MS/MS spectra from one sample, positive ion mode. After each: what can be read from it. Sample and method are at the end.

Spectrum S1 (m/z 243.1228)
strong (>30%): 91.0548 [C7H7+] 119.0856 [C9H11+] 133.1028 137.0956 [C9H13O+]
medium (5-30%): 95.0858 [C7H11+] 105.0700 [C8H9+] 107.0490 [C7H7O+] 109.0676 117.0724 120.0896 122.0714 123.0788 128.0063 130.0677 161.0997 165.0896 [C10H13O2+] 167.0684 207.0992 212.0372 223.0302 226.1800 239.1309
Interpretation: The ion is C12H19O5+. Another ion of the same compound would help confirm this. Estimated probability 0.95. RT 3.0 min.

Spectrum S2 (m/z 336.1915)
strong (>30%): 120.0808 [C8H10N+] 143.1178 [C7H15N2O+]
medium (5-30%): 84.0831 84.9775 86.0691 86.0957 [C5H12N+] 98.9753 107.0879 110.0695 119.0260 121.0661 144.1255 174.0926 188.0701 [C11H10NO2+] 215.0481 246.0775 256.1076 [C14H14N3O2+] 278.1348 279.1517 282.1987 290.1724 302.1081
Interpretation: Likely formula C17H25N3O4 ([M+H]+, ion C17H26N3O4+). Estimated probability 0.92. RT 3.3 min.
Chance of each structure for C17H25N3O4 [M+H]+: Gly-Leu-Phe, CC(C)CC(NC(=O)CN)C(=O)NC(Cc1ccccc1)C(=O)O, p=0.34; Leu-Gly-Phe, CC(C)CC(N)C(=O)NCC(=O)NC(Cc1ccccc1)C(=O)O, p=0.08; Leu-Phe-Gly, CC(C)CC(N)C(=O)NC(Cc1ccccc1)C(=O)NCC(=O)O, p=0.05; Gly-Ile-Phe, CCC(C)C(NC(=O)CN)C(=O)NC(Cc1ccccc1)C(=O)O, p=0.04; Phe-Gly-Ile, CCC(C)C(NC(=O)CNC(=O)C(N)Cc1ccccc1)C(=O)O, p=0.04; not listed, p=0.45

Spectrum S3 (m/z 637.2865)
strong (>30%): 311.1391 [C18H19N2O3+] 452.2173 [C25H30N3O5+] 453.2211
medium (5-30%): 164.0694 [C9H10NO2+] 166.0859 [C9H12NO2+] 287.1404 [C19H17N3+•] 307.1664 312.1444 313.1183 [C17H17N2O4+] 313.1526 [C18H21N2O3+] 337.1184 [C19H17N2O4+] 338.1234 [C16H20NO7+] 339.1324 [C19H19N2O4+] 357.1447 [C19H21N2O5+] 385.1411 478.1960 [C26H28N3O6+] 479.2079 480.2148 [C31H30NO4+] 593.2946 [C32H41N4O7+] 601.2666 619.2782 620.2770
Interpretation: Likely formula C33H40N4O9 ([M+H]+, ion C33H41N4O9+). Estimated probability 0.94. RT 3.5 min.
Chance of each structure for C33H40N4O9 [M+H]+: CC1=C(CCC(=O)O)C(=Cc2[nH]c(CC3NC(=O)C(C(O)CO)=C3C)c(C)c2CCC(=O)O)N=C1C=C1NC(=O)C(C)=C1CCO (in silico), p=0.06; Cc1c(C=O)[nH]c(Cc2[nH]c3c(c2C)C(=O)C(C(=O)O)C3c2[nH]c(CC3NC(=O)C(CO)C3C)c(C)c2CCC(=O)O)c1CCO (in silico), p=0.04; not listed, p=0.90

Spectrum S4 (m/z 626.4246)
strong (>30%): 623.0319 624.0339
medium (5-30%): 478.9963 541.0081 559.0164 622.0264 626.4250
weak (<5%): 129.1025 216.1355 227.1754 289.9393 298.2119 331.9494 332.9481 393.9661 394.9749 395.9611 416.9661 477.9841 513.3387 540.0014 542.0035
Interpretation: No confident match or formula. RT 4.2 min.

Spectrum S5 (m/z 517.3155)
strong (>30%): 133.1008 [C10H13+] 159.1146 173.1326 [C13H17+] 175.1472 [C13H19+] 187.1474 [C14H19+] 407.2944 [C28H39O2+] 425.3026 [C28H41O3+] 435.2870 [C29H39O3+] 453.2995 [C29H41O4+]
medium (5-30%): 107.0854 [C8H11+] 119.0841 121.0999 [C9H13+] 147.1171 [C11H15+] 161.1317 [C12H17+] 191.1427 [C13H19O+] 215.1420 [C15H19O+] 217.1582 [C15H21O+] 219.1378 [C14H19O2+] 221.1520 [C14H21O2+] 233.1538 [C15H21O2+] 409.3096 [C28H41O2+] 436.2935
Interpretation: Likely formula C30H44O7 ([M+H]+, ion C30H45O7+). Class: Prenol lipids. Estimated probability 0.94. RT 5.3 min.

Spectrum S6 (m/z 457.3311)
strong (>30%): 107.0854 [C8H11+] 109.1002 [C8H13+] 133.0999 [C10H13+] 135.1152 145.1010 [C11H13+] 147.1168 [C11H15+] 149.1306 157.1007 [C12H13+] 159.1148 161.1321 [C12H17+] 163.1471 [C12H19+] 171.1163 [C13H15+] 173.1317 [C13H17+] 175.1469 [C13H19+] 185.1319 187.1471 [C14H19+] 189.1626 [C14H21+] 201.1638 [C15H21+] 205.1569 227.1772 233.1511 439.3191 [C29H43O3+]
Interpretation: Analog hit: arjunic acid | CC1(C)CCC2(C(=O)O)CCC3(C)C(=CCC4C5(C)CC(O)C(O)C(C)(C)C5CCC43C)C2C1O | [M+H-H2O]+ | delta -14.0157 | -CH2. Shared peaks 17, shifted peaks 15. Ion formula C29H45O4+. The formula is firmer than the structure. RT 5.3 min.

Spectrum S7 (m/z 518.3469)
strong (>30%): 149.0955 [C10H13O+] 175.1465 187.1491 217.1581 [C15H21O+] 221.1543 233.1565 419.2899 437.3052 [C29H41O3+] 455.3155 [C29H43O4+] 483.3110 [C30H43O5+] 484.3152 501.3215 [C30H45O6+]
medium (5-30%): 185.1327 [C14H17+] 199.1524 231.1384 245.1533 [C16H21O2+] 371.2568 [C24H35O3+] 399.2566 438.3029 447.2879 [C30H39O3+] 456.3273 465.2997 [C30H41O4+]
Interpretation: Likely formula C30H44O6 ([M+NH4]+, ion C30H48NO6+). Estimated probability 0.95. RT 5.6 min.

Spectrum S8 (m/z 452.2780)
strong (>30%): 311.2572 [C19H35O3+] 357.2780
medium (5-30%): 95.0848 [C7H11+] 121.0995 133.0980 135.1192 145.1033 147.1158 [C11H15+] 149.1322 [C11H17+] 159.1166 [C12H15+] 161.1357 173.1322 [C13H17+] 175.1498 183.1187 187.1473 [C14H19+] 199.1489 215.1758 221.1527 [C14H21O2+] 225.1633 [C17H21+] 231.1372 [C15H19O2+] 280.2669 312.2608
Interpretation: Fragments are those of a lysophosphatidylethanolamine. Mass fits LPE 16:1, C21H42NO7P, as [M+H]+. RT 5.9 min.

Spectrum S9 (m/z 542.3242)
strong (>30%): 184.0732 [C5H15NO4P+]
medium (5-30%): 104.1062 [C5H14NO+] 542.3208 [precursor]
weak (<5%): 86.0961 124.9999 [C2H6O4P+] 185.0779 258.1115 [C15H16NO3+] 524.3194
Interpretation: Fragments are those of a lysophosphatidylcholine. Mass fits LPC 20:5, C28H48NO7P, as [M+H]+. The chain is known only by its carbons and double bonds. RT 6.0 min.

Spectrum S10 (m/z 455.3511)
strong (>30%): 107.0867 109.0996 121.1007 [C9H13+] 145.1020 147.1157 [C11H15+] 149.0948 [C10H13O+] 159.1165 [C12H15+] 161.1311 [C12H17+] 173.1321 [C13H17+] 175.1480 [C13H19+] 185.1317 [C14H17+] 187.1471 [C14H19+] 189.1634 [C14H21+] 193.1585 [C13H21O+] 199.1477 [C15H19+] 201.1630 [C15H21+] 217.1595 233.1539 [C15H21O2+] 261.1826 282.2781 411.3217 439.3178 [C29H43O3+]
Interpretation: The ion is C30H47O3+. Estimated probability 1.00. RT 6.3 min.

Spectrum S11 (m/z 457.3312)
strong (>30%): 145.1001 [C11H13+] 149.0954 [C10H13O+] 159.1163 [C12H15+] 161.1322 [C12H17+] 173.1329 [C13H17+] 175.1475 [C13H19+] 185.1318 [C14H17+] 187.1477 [C14H19+] 189.1628 [C14H21+] 193.1582 [C13H21O+] 199.1484 [C15H19+] 231.1380 [C15H19O2+] 233.1535 [C15H21O2+] 411.3231 [C28H43O2+]
medium (5-30%): 119.0851 [C9H11+] 121.1027 133.0999 [C10H13+] 147.1157 [C11H15+] 201.1631 [C15H21+] 217.1588 [C15H21O+] 421.3097 [C29H41O2+] 439.3174
Interpretation: The ion is C29H45O4+. Estimated probability 1.00. RT 6.4 min.

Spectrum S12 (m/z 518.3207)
strong (>30%): 459.2477 [C21H41NaO7P+]
medium (5-30%): 104.1061 [C5H14NO+] 146.9825 184.0736 313.2711 314.2781 415.2190 460.2529 518.3188 [precursor]
weak (<5%): 86.0965 95.0843 98.9849 185.0667 190.9655 220.2082 236.0810 388.8482 421.3101 426.1964 429.2976 479.3079 [C22H49NaO7P+] 515.3203
Interpretation: Lipid LPC 16:0 (C24H50NO7P, [M+Na]+); chains and positions are not fixed. Estimated probability 0.93. RT 6.5 min.

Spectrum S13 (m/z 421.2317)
strong (>30%): 146.9815 [C2H5NaO4P+] 221.0568 321.1437 [C12H27NaO6P+] 421.2328 [precursor]
medium (5-30%): 164.9922 [C2H7NaO5P+] 203.0438 [C6H13NaO4P+] 222.0535 322.1451
weak (<5%): 121.1166 141.0862 145.1021 159.9878 163.1436 187.9753 212.0906 219.1386 241.1814 266.8478 323.1392 373.7820 377.2063 419.1812
Interpretation: Likely formula C18H39O7P ([M+Na]+, ion C18H39NaO7P+). Class: Organic phosphoric acids and derivatives. Estimated probability 0.94. RT 6.7 min.
Chance of each structure for C18H39O7P [M+Na]+: Tri(butoxyethyl)phosphate, CCCCOCCOP(=O)(OCCOCCCC)OCCOCCCC, p=0.16; not listed, p=0.84

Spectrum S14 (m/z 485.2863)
strong (>30%): 313.2727 [C19H37O3+]
medium (5-30%): 155.0106 [C3H8O5P+] 314.2776
weak (<5%): 95.0853 98.9842 109.1060 173.0200 [C3H10O6P+] 184.0713 239.2379 247.0606 257.2503 443.2567
Interpretation: LPG 16:0, C22H45O9P, [M+H]+ (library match). Compound class: lysophosphatidylglycerol. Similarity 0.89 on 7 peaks. RT 6.8 min.

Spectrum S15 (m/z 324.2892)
strong (>30%): 264.2682 [C18H34N+]
medium (5-30%): 95.0816 98.9884 207.9055 208.9406 210.9272 228.9409 247.9639 250.9615 252.2719 253.9548 265.2717 297.0057
weak (<5%): 155.0085 189.0907 191.9127 193.9213 213.9405 230.9329 246.9661 266.9579 280.0002
Interpretation: The ion is C20H38NO2+. Estimated probability 0.99. RT 7.0 min.

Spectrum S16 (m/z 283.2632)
strong (>30%): 91.0548 [C7H7+] 93.0710 95.0851 [C7H11+] 97.0651 [C6H9O+] 107.0861 [C8H11+] 109.1020 121.1010 [C9H13+] 135.1162 [C10H15+] 149.1314 [C11H17+]
medium (5-30%): 94.0766 97.1005 [C7H13+] 99.0821 111.0810 [C7H11O+] 122.1052 125.0971 136.9326 163.1468 172.9543 177.1637 190.9614 191.1766 247.2436
Interpretation: The ion is C18H35O2+. Another ion of the same compound would help confirm this. Estimated probability 0.98. RT 7.1 min.

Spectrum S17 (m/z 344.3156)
strong (>30%): 266.2838 [C18H36N+] 284.2944 [C18H38NO+] 326.3036 [C20H40NO2+]
medium (5-30%): 81.0683 95.0869 254.2834 [C17H36N+] 267.2861 285.2967 308.2939 [C20H38NO+] 327.3095
weak (<5%): 96.0858 109.1013 184.2042 241.2614 255.2919 268.2854 309.2953
Interpretation: Lipid Cer 20:0;O2 (C20H41NO3, [M+H]+); chains and positions are not fixed. Estimated probability 0.92. RT 7.2 min.

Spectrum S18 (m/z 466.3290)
strong (>30%): 294.3148 [C20H40N+]
medium (5-30%): 98.9846 155.0092 [C3H8O5P+] 295.3191 312.3272 313.3282 392.2893 466.3277 [precursor]
weak (<5%): 294.3635 296.3214 448.3206
Interpretation: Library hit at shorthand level: LPE O-18:1 | C23H48NO6P | [M+H]+. Double-bond position and branching are not determined. Compound class: ether lysophosphatidylethanolamine. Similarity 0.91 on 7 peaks. RT 7.2 min.

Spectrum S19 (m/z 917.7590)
strong (>30%): 423.3622 [C30H47O+] 441.3717 [C30H49O2+] 442.3746
medium (5-30%): 135.1160 [C10H15+] 149.1335 163.1484 [C12H19+] 177.1652 189.1645 191.1801 193.1568 195.1737 [C13H23O+] 203.1794 [C15H23+] 207.1736 [C14H23O+] 215.1809 217.1946 [C16H25+] 219.1730 [C15H23O+] 221.1898 [C15H25O+] 229.1926 233.1905 247.2046 [C17H27O+] 383.3305 [C27H43O+] 424.3661
Interpretation: The ion is C60H101O6+. Class: Prenol lipids. Estimated probability 0.97. RT 7.3 min.

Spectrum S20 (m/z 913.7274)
strong (>30%): 245.1886 [C17H25O+] 421.3468 [C30H45O+] 439.3557 [C30H47O2+]
medium (5-30%): 149.1319 [C11H17+] 175.1488 177.1674 187.1471 [C14H19+] 189.1632 [C14H21+] 193.1577 [C13H21O+] 195.1759 205.1586 [C14H21O+] 207.1741 [C14H23O+] 215.1777 219.1751 246.1952 273.2192 285.2190 381.3123 409.3451 [C29H45O+] 422.3476 440.3599 457.3709
Interpretation: The ion is C60H97O6+. Class: Prenol lipids. Estimated probability 0.93. RT 7.5 min.

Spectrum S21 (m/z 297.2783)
strong (>30%): 93.0702 [C7H9+] 107.0849 [C8H11+] 121.1010 [C9H13+] 135.1164 [C10H15+]
medium (5-30%): 81.0694 [C6H9+] 95.0838 97.0657 97.1019 109.0993 111.1149 123.1142 125.0963 [C8H13O+] 126.1055 136.1195 139.1127 149.1320 [C11H17+] 153.1261 [C10H17O+] 177.1660 191.1778 220.8787 247.2424 265.2526 [C18H33O+]
Interpretation: The ion is C19H37O2+. Estimated probability 1.00. RT 8.0 min.

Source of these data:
Species: Mus musculus
Instrument: impact
Study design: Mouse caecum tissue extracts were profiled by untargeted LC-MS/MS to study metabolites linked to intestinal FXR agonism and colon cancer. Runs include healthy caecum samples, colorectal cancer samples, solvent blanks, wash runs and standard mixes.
Health: healthy
Material: caecum tissue
Method: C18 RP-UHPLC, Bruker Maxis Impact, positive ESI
Extract: methanol-water (1:1)
Project: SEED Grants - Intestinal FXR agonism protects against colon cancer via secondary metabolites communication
Tags: SEED Grants, Mouse, GNPS, Metabolomics
